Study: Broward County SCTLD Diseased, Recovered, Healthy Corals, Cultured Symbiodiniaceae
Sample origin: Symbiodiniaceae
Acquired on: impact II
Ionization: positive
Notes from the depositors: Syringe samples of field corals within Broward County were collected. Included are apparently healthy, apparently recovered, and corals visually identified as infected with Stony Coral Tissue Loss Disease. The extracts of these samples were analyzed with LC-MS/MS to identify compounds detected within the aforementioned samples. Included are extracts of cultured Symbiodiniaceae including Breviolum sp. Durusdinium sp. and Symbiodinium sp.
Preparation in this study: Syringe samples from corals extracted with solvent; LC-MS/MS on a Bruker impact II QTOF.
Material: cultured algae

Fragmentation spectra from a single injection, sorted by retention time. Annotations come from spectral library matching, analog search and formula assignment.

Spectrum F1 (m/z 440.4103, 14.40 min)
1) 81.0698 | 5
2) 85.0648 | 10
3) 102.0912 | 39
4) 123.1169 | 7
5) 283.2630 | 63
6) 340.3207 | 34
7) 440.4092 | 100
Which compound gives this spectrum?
Likely formula C27H53NO3 ([M+H]+, ion C27H54NO3+). Class: Fatty Acyls.
Structure candidates for C27H53NO3 [M+H]+, most likely first: CCCCCCCCCCCCCCCC(=O)OCCN1C(C)(C)CC(O)CC1(C)C (in silico), p=0.20; not listed, p=0.80

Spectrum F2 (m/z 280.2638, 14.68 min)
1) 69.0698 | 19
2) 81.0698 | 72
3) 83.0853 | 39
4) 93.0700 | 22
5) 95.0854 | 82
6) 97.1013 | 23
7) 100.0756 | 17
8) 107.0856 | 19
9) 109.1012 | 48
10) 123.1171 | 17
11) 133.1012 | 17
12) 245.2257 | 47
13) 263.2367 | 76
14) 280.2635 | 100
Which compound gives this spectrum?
Composition C18H34NO+; not identified further.

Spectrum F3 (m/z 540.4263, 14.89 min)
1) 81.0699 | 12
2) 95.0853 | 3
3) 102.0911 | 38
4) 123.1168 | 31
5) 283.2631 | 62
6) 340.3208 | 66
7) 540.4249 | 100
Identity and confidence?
Likely formula C31H57NO6 ([M+H]+, ion C31H58NO6+). Class: Fatty Acyls.
Structure candidates for C31H57NO6 [M+H]+, most likely first: CCCCCCCCCCCCCCCC(=O)OCCN1C(C)(C)CC(OC(=O)CCC(=O)O)CC1(C)C (in silico), p=0.23; not listed, p=0.77

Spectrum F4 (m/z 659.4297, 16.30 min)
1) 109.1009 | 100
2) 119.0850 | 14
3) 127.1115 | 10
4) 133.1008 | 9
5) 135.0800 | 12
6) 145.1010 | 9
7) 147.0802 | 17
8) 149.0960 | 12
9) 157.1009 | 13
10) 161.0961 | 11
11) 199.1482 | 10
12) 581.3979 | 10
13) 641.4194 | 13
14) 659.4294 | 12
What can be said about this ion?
C42H58O6, seen as [M+H]+. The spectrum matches Fucoxanthin, CC(=O)OC1CC(C)(C)C(=C=CC(C)=CC=CC(C)=CC=CC=C(C)C=CC=C(C)C(=O)CC23OC2(C)CC(O)CC3(C)C)C(C)(O)C1 (MSI level 2). Compound class: Prenol lipids.

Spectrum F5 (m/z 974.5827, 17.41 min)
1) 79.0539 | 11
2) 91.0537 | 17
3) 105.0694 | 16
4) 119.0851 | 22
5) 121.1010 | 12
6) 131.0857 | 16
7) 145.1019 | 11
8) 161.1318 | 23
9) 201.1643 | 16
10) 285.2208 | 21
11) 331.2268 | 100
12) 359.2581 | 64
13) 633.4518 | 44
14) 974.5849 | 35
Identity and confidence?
Level 3: DGDG 18:5_20:5 | C53H80O15 | [M+NH4]+. Chain lengths come from the fragments; sn-positions and double-bond positions are open.
